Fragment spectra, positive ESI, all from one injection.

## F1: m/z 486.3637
59.0498 999 C3H7O+
103.0757 316 C5H11O2+
117.0912 138 C6H13O2+
161.1172 69 C8H17O3+
Call: Likely formula C23H48O9 ([M+NH4]+, ion C23H52NO9+). Eluted at 382 s.
Ranked candidates for C23H48O9 [M+NH4]+: CC(O)COC(C)COC(C)COC(C)COC(C)COC(C)COC(C)COCCO (in silico), p=0.09; CC(CO)OCC(C)OCC(C)OCC(C)OCC(C)OCC(C)OCC(C)OCCO (in silico), p=0.03; none of these, p=0.88

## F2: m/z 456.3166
59.0498 999 C3H7O+
74.0971 73
103.0758 140 C5H11O2+
117.0549 158 C5H9O3+
117.0911 58 C6H13O2+
131.0704 563 C6H11O3+
Call: Likely formula C21H42O9 ([M+NH4]+, ion C21H46NO9+). Eluted at 385 s.
Ranked candidates for C21H42O9 [M+NH4]+: CC(O)COC(C)COC(C)COC(C)COC(C)COC(C)COC(C)C(=O)O (in silico), p=0.06; CC(O)COC(C)COC(C)COC(C)COC(C)COC(C)COCCC(=O)O, p=0.04; none of these, p=0.90

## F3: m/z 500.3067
57.0341 61 C3H5O+
59.0498 999 C3H7O+
74.0969 116
89.0601 93 C4H9O2+
103.0753 49 C5H11O2+
117.0548 971 C5H9O3+
117.0908 55 C6H13O2+
131.0703 78 C6H11O3+
133.0857 41 C6H13O3+
175.0960 42 C8H15O4+
303.3400 57
Call: Likely formula C22H42O11 ([M+NH4]+, ion C22H46NO11+). Eluted at 385 s.

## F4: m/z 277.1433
93.0702 112 C7H9+ (C9H12O4 lost)
165.0700 999 C13H9+ (C3H12O4 lost)
165.0908 120 C10H13O2+ (C6H8O2 lost)
189.0914 161 C12H13O2+ (C4H8O2 lost)
199.0305 113
203.1065 117 C13H15O2+ (C3H6O2 lost)
213.1277 106 C15H17O+ (CH2O2 + H2O lost)
215.1068 119 C14H15O2+ (C2H6O2 lost)
217.1217 161 C14H17O2+ (C2H4O2 lost)
231.1383 421 C15H19O2+ (CH2O2 lost)
241.0992 210
241.1231 112 C16H17O2+ (2 H2O lost)
242.1092 219
259.1331 300 C16H19O3+ (H2O lost)
Call: The ion is C16H21O4+. Eluted at 386 s.
Ranked candidates for C16H20O4 [M+H]+: CC1=C(C)C(=O)C(CCC2(C)CCC(=O)O2)=C(C)C1=O, p=0.09; CC(=CCC1=C(C)C(=O)C(C)=C(C)C1=O)CCC(=O)O, p=0.05; CC1=C2CC3(C)C(=CC(O)C(O)C3C)C(C)=C2OC1=O, p=0.04; none of these, p=0.82

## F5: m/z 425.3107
57.0341 104 C3H5O+
59.0498 999 C3H7O+
74.0969 104
117.0909 101 C6H13O2+
Call: [M+H]+ of C21H44O8: PPG (7), CC(O)COC(C)COC(C)COC(C)COC(C)COC(C)COC(C)CO. Class: Organooxygen compounds. Eluted at 387 s.
Ranked candidates for C21H44O8 [M+H]+: PPG (7), CC(O)COC(C)COC(C)COC(C)COC(C)COC(C)COC(C)CO, p=0.96; none of these, p=0.04

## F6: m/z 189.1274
105.0700 71 C8H9+ (C5H8O lost)
119.0857 192 C9H11+ (C4H6O lost)
133.1010 101 C10H13+ (C3H4O lost)
143.0855 92 C11H11+ (C2H6O lost)
145.1012 187 C11H13+ (C2H4O lost)
147.0806 104 C10H11O+ (C3H6 lost)
147.1167 209 C11H15+ (C2H2O lost)
156.0934 342 C12H12+•
159.1164 84 C12H15+ (CH2O lost)
161.0960 67 C11H13O+ (C2H4 lost)
168.0559 89
171.1169 615 C13H15+ (H2O lost)
174.1040 89 C12H14O+•
189.1275 999 C13H17O+ precursor
Call: The ion is C13H17O+. Eluted at 387 s.

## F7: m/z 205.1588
69.0705 154 C5H9+ (C9H12O lost)
95.0857 113 C7H11+ (C7H10O lost)
107.0860 212 C8H11+ (C6H10O lost)
121.1013 229 C9H13+ (C5H8O lost)
145.1012 284 C11H13+ (C3H8O lost)
147.1167 136 C11H15+ (C3H6O lost)
149.0598 159
159.1170 114 C12H15+ (C2H6O lost)
161.1326 210 C12H17+ (C2H4O lost)
163.1116 112 C11H15O+ (C3H6 lost)
163.1483 253 C12H19+ (C2H2O lost)
171.0138 106
187.1480 388 C14H19+ (H2O lost)
205.1586 999 C14H21O+ precursor
Call: The ion is C14H21O+. Eluted at 393 s.

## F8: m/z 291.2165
57.0342 999 C3H5O+
59.0498 197 C3H7O+
81.0704 97 C6H9+
95.0861 54 C7H11+ (C8H20O5 lost)
99.0805 94 C6H11O+ (C9H20O4 lost)
107.0858 86 C8H11+ (C7H20O5 lost)
109.0652 47 C7H9O+ (C8H22O4 lost)
115.0752 49 C6H11O2+ (C9H20O3 lost)
119.0855 44 C9H11+ (C6H20O5 lost)
133.1009 44 C10H13+ (C5H18O5 lost)
137.0956 65 C9H13O+ (C6H18O4 lost)
159.1170 45 C12H15+ (C3H16O5 lost)
161.0952 56
245.1539 71
Call: Likely formula C15H30O5 ([M+H]+, ion C15H31O5+). Eluted at 394 s.
Ranked candidates for C15H30O5 [M+H]+: C=CCOCC(C)OCC(C)OCC(C)OCC(C)O, p=0.32; none of these, p=0.68

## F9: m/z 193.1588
67.0552 50 C5H7+ (C8H14O lost)
95.0860 64 C7H11+ (C6H10O lost)
105.0701 35 C8H9+ (C5H12O lost)
107.0858 44 C8H11+ (C5H10O lost)
109.1015 210 C8H13+ (C5H8O lost)
119.0861 70 C9H11+ (C4H10O lost)
121.1014 47 C9H13+ (C4H8O lost)
133.1014 82 C10H13+ (C3H8O lost)
135.1170 146 C10H15+ (C3H6O lost)
137.0961 837 C9H13O+ (C4H8 lost)
151.1118 100 C10H15O+ (C3H6 lost)
175.1483 214 C13H19+ (H2O lost)
193.1588 999 C13H21O+ precursor
Call: Level 3: related to the [M+H]+ ion of Cashmeran, CC1C(C)(C)C2=C(C(=O)CCC2)C1(C)C, with -CH2 (-14.0157 Da). That gives C13H20O ([M+H]+). Suggests one CH2 fewer (demethylated form or lower homolog). The scaffold is a hypothesis. Eluted at 396 s.

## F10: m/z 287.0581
81.0706 50
104.0496 86 C7H6N+ (C8H6ClNO2 lost)
145.1006 41
171.1170 47
185.1316 46
221.1254 68
231.0682 159 C13H12ClN2+ (C2O2 lost)
241.0528 999 C14H10ClN2+ (CH2O2 lost)
241.0814 47
241.1591 72
269.0475 580 C15H10ClN2O+ (H2O lost)
269.1552 42
287.0582 180 C15H12ClN2O2+ precursor
Call: The ion is C15H12ClN2O2+. Eluted at 396 s.

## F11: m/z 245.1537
55.0549 103 C4H7+ (C12H14O2 lost)
81.0702 98 C6H9+ (C10H12O2 lost)
101.0600 187 C5H9O2+ (C11H12 lost)
119.0860 124 C9H11+ (C7H10O2 lost)
121.0650 999 C8H9O+ (C8H12O lost)
137.0961 138 C9H13O+ (C7H8O lost)
147.0805 907 C10H11O+ (C6H10O lost)
159.0802 136 C11H11O+ (C5H10O lost)
161.0961 126 C11H13O+ (C5H8O lost)
171.0809 235 C12H11O+ (C4H10O lost)
185.0959 98 C13H13O+ (C3H8O lost)
187.1114 94 C13H15O+ (C3H6O lost)
227.1434 245 C16H19O+ (H2O lost)
245.1577 207
Call: The ion is C16H21O2+. Eluted at 396 s.

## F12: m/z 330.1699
102.0553 397 C4H8NO2+
107.0495 66 C7H7O+
135.0804 999 C9H11O+ (C10H13NO3 lost)
202.1225 54 C13H16NO+ (C6H8O3 lost)
220.8583 71
220.8823 71
298.1099 105
330.1709 87 C19H24NO4+ precursor
Call: Likely formula C19H23NO4 ([M+H]+, ion C19H24NO4+). Eluted at 397 s.
Ranked candidates for C19H23NO4 [M+H]+: CC(C)(c1ccc(O)cc1)c1ccc(OCC(O)CNC=O)cc1 (in silico), p=0.20; none of these, p=0.80

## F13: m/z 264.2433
60.0563 999
69.0705 594 C5H9+ (C11H21N3 lost)
72.0563 58
114.8789 58
128.1185 575 C6H14N3+ (C10H16 lost)
140.0678 56
196.1809 558 C11H22N3+ (C5H8 lost)
219.1136 181
221.7678 58
264.2431 811 C16H30N3+ precursor
Call: Likely formula C16H29N3 ([M+H]+, ion C16H30N3+). Eluted at 401 s.
Ranked candidates for C16H29N3 [M+H]+: 1,2,3-tris(3-methylbut-2-enyl)guanidine, CC(C)=CCN=C(NCC=C(C)C)NCC=C(C)C, p=0.15; CC(C)=CCNC(=N)N(CC=C(C)C)CC=C(C)C (in silico), p=0.04; none of these, p=0.81

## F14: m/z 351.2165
67.0548 72 C5H7+
93.0700 66 C7H9+
95.0857 88 C7H11+
109.1014 999 C8H13+
121.0649 206 C8H9O+
121.1015 74 C9H13+
133.1007 86 C10H13+
135.0803 87 C9H11O+
163.0749 151 C10H11O2+ (C10H20O3 lost)
179.1066 108 C11H15O2+ (C9H16O3 lost)
219.2001 174
287.1987 95
333.2074 320 C20H29O4+ (H2O lost)
351.2136 97 C20H31O5+ precursor
Call: Likely formula C20H30O5 ([M+H]+, ion C20H31O5+). Eluted at 401 s.
Ranked candidates for C20H30O5 [M+H]+: Chalcolactone, CC1CC(C)C(O)C(C)C(=O)CC(=O)OC(C)C(C)C=CC=CC1=O, p=0.24; none of these, p=0.76

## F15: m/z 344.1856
56.0501 66 C3H6N+
60.0450 44 C2H6NO+
72.0451 52 C3H6NO+
74.0606 92 C3H8NO+
74.0971 87 C4H12N+
107.0496 52 C7H7O+
116.0709 825 C5H10NO2+
135.0806 999 C9H11O+
301.0919 51
326.1762 65 C20H24NO3+ (H2O lost)
Call: The ion is C20H26NO4+. Class: Benzene and substituted derivatives. Eluted at 401 s.

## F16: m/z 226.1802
79.0545 51 C6H7+ (C7H17NO2 lost)
81.0704 435 C6H9+ (C7H15NO2 lost)
109.0651 999 C7H9O+ (C6H15NO lost)
208.1693 112 C13H22NO+ (H2O lost)
218.9932 108
226.1801 180 C13H24NO2+ precursor
Call: Likely formula C13H23NO2 ([M+H]+, ion C13H24NO2+). Eluted at 402 s.

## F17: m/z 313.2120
69.0703 40 C5H9+
107.0854 43 C8H11+
131.0854 40 C10H11+ (C6H18N2O4 lost)
225.1597 999 C12H21N2O2+ (C4H8O2 lost)
267.1748 55
267.2058 56
295.1714 56
295.2018 837 C16H27N2O3+ (H2O lost)
Call: The ion is C16H29N2O4+. Eluted at 404 s.

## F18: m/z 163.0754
80.9456 116
98.9560 43
105.0338 999 C7H5O+ (C3H6O lost)
107.0859 71 C8H11+ (C2O2 lost)
116.9664 135
121.1015 56
139.9822 312
163.0753 205 C10H11O2+ precursor
Call: The ion is C10H11O2+. Eluted at 405 s.
Ranked candidates for C10H10O2 [M+H]+: Allyl benzoate, C=CCOC(=O)c1ccccc1, p=0.48; Benzoylacetone, CC(=O)CC(=O)c1ccccc1, p=0.17; none of these, p=0.35

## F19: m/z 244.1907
69.0707 111 C5H9+ (C8H17NO3 lost)
81.0704 193 C6H9+ (C7H17NO3 lost)
83.0860 227 C6H11+ (C7H15NO3 lost)
95.0857 174 C7H11+ (C6H15NO3 lost)
97.1017 111 C7H13+ (C6H13NO3 lost)
107.0860 112 C8H11+ (C5H15NO3 lost)
121.1014 115 C9H13+ (C4H13NO3 lost)
134.0966 95 C9H12N+ (C4H14O3 lost)
163.1481 260 C12H19+ (CH7NO3 lost)
173.1324 85 C13H17+ (H9NO3 lost)
180.1747 446 C12H22N+ (CH2O2 + H2O lost)
181.1584 87 C12H21O+ (CH5NO2 lost)
198.1856 83 C12H24NO+ (CH2O2 lost)
226.1801 999 C13H24NO2+ (H2O lost)
Call: Likely formula C13H25NO3 ([M+H]+, ion C13H26NO3+). Class: Fatty Acyls. Eluted at 407 s.
Ranked candidates for C13H25NO3 [M+H]+: 13-amino-13-oxotridecanoic acid, NC(=O)CCCCCCCCCCCC(=O)O (in silico), p=0.21; none of these, p=0.79

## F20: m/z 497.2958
59.0498 999 C3H7O+
74.0969 41
103.0757 128 C5H11O2+
131.0704 482 C6H11O3+
Call: The ion is C23H45O11+. Eluted at 408 s.

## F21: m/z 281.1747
119.0861 215 C9H11+ (C7H14O4 lost)
133.0648 999 C9H9O+ (C7H16O3 lost)
149.0964 232 C10H13O+ (C6H12O3 lost)
157.1012 253
159.1169 263 C12H15+ (C4H10O4 lost)
173.1328 243 C13H17+ (C3H8O4 lost)
175.1485 795 C13H19+ (C3H6O4 lost)
199.1483 408 C15H19+ (CH6O4 lost)
217.1591 602 C15H21O+ (CH2O2 + H2O lost)
219.1748 589 C15H23O+ (CH2O3 lost)
235.1694 319 C15H23O2+ (CH2O2 lost)
245.1543 451 C16H21O2+ (2 H2O lost)
263.1642 212 C16H23O3+ (H2O lost)
266.9986 273
Call: Likely formula C16H24O4 ([M+H]+, ion C16H25O4+). Eluted at 408 s.

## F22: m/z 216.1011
79.0061 70
96.0562 90 C4H6N3+ (C4H9ClN2 lost)
104.0013 65
132.0319 99 C4H7ClN3+ (C4H8N2 lost)
146.0228 54
174.0541 999 C5H9ClN5+ (C3H6 lost)
216.1010 973 C8H15ClN5+ precursor
Call: Neutral formula C8H14ClN5 ([M+H]+); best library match Atrazine, SMILES CCNc1nc(Cl)nc(NC(C)C)n1. Eluted at 408 s.

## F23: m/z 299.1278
105.0698 124 C8H9+ (C10H10O4 lost)
107.0496 947 C7H7O+ (C11H12O3 lost)
119.0856 100
133.0649 999 C9H9O+ (C9H10O3 lost)
145.0646 112 C10H9O+ (C8H10O3 lost)
159.0809 101 C11H11O+ (C7H8O3 lost)
171.1163 117
183.1176 116
197.1324 92
219.1454 190
253.1598 167
263.1055 229
281.1557 136
299.1278 131 C18H19O4+ precursor
Call: C18H18O4, [M+H]+: Enterolactone or an isomer (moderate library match). O=C1OCC(Cc2cccc(O)c2)C1Cc1cccc(O)c1. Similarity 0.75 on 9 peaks. Eluted at 410 s.

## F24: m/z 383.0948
123.0439 104 C7H7O2+
153.0002 174 C7H5O2S+
211.0753 51 C14H11O2+ (C7H8O3S lost)
223.1753 55
275.0036 43
275.0374 999 C14H11O4S+ (C7H8O lost)
287.1064 313 C20H15O2+ (CH4O3S lost)
301.1205 50
302.1289 44
383.0942 390 C21H19O5S+ precursor
Call: Likely formula C21H18O5S ([M+H]+, ion C21H19O5S+). Eluted at 411 s.
Ranked candidates for C21H18O5S [M+H]+: CC1=CC(=C(c2ccc(O)c(C)c2)c2ccccc2S(=O)(=O)O)C=CC1=O, p=0.19; CC1=CC(=O)C=CC1=C(c1ccc(O)cc1C)c1ccccc1S(=O)(=O)O, p=0.12; cresol red, Cc1cc(C2(c3ccc(O)c(C)c3)OS(=O)(=O)c3ccccc32)ccc1O, p=0.03; none of these, p=0.66

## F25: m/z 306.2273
57.0342 999 C3H5O+
58.9258 43
59.0499 78 C3H7O+
81.0704 63 C6H9+
95.9035 54
99.0808 176 C6H11O+
115.0755 116 C6H11O2+ (C9H21NO3 lost)
157.1224 188 C9H17O2+ (C6H15NO3 lost)
199.2321 56
Call: Likely formula C15H28O5 ([M+NH4]+, ion C15H32NO5+). Eluted at 412 s.

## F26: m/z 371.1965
91.0544 41 C7H7+
110.0967 305 C7H12N+
117.0701 999 C9H9+
138.0913 128 C8H12NO+
160.1120 362 C11H14N+
206.1183 149 C12H16NO2+ (C9H11NO2 lost)
209.1283 928 C11H17N2O2+ (C10H10O2 lost)
218.0932 112 C13H14O3+•
285.0089 54
297.1960 449 C19H25N2O+ (C2H2O3 lost)
325.1878 51
353.1821 50
Call: The ion is C21H27N2O4+. Eluted at 415 s.

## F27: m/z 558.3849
55.0184 71 C3H3O+
57.0342 90 C3H5O+
57.0705 47 C4H9+
59.0498 521 C3H7O+
73.0290 999 C3H5O2+
74.0969 175
113.0599 170 C6H9O2+
117.0551 328 C5H9O3+
117.0908 49 C6H13O2+
131.0705 698 C6H11O3+
159.1192 40
232.8500 42
275.1006 55
Call: Likely formula C26H52O11 ([M+NH4]+, ion C26H56NO11+). Eluted at 416 s.

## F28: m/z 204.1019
147.0678 121 C9H9NO+•
148.1120 30 C10H14N+ (C2O2 lost)
175.0628 480 C10H9NO2+•
176.0706 350 C10H10NO2+ (C2H4 lost)
204.1019 999 C12H14NO2+ precursor
Call: Likely formula C12H13NO2 ([M+H]+, ion C12H14NO2+). Eluted at 418 s.

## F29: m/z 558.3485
59.0498 999 C3H7O+
73.0290 498 C3H5O2+
74.0969 102
89.0600 53 C4H9O2+
113.0594 80 C6H9O2+
117.0548 950 C5H9O3+
117.0910 46 C6H13O2+
131.0703 256 C6H11O3+
175.0962 44 C8H15O4+
222.8150 45
Call: Likely formula C25H48O12 ([M+NH4]+, ion C25H52NO12+). Class: Carboxylic acids and derivatives. Eluted at 419 s.
Ranked candidates for C25H48O12 [M+NH4]+: CCOC(=O)CCOCCOCCOCCOCCOCCOCCOCCOCC(=O)OC(C)(C)C, p=0.06; CCOC(=O)COCCOCCOCCOCCOCCOCCOCCOCCC(=O)OC(C)(C)C (in silico), p=0.05; none of these, p=0.89

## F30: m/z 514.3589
59.0498 999 C3H7O+
74.0969 65
103.0758 108 C5H11O2+
117.0547 66 C5H9O3+
117.0912 127 C6H13O2+
131.0703 548 C6H11O3+
217.8621 67
Call: Likely formula C24H48O10 ([M+NH4]+, ion C24H52NO10+). Eluted at 422 s.
Ranked candidates for C24H48O10 [M+NH4]+: CC(O)COC(C)COC(C)COC(C)COC(C)COC(C)COC(C)COC(C)C(=O)O (in silico), p=0.16; CC(O)COC(C)COC(C)COC(C)C(=O)OC(C)COC(C)COC(C)COC(C)CO, p=0.08; CC(O)COC(C)COC(C)COC(C)COC(C)COC(C)COC(C)COCCC(=O)O, p=0.04; none of these, p=0.72

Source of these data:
Source given for the study: environmental samples
Acquired on: Q Exactive HF
Preparation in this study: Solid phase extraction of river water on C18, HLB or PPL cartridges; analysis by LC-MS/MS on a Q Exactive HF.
Sample metadata: extract: C18 solid phase extraction; material: river water dissolved organic matter
Title: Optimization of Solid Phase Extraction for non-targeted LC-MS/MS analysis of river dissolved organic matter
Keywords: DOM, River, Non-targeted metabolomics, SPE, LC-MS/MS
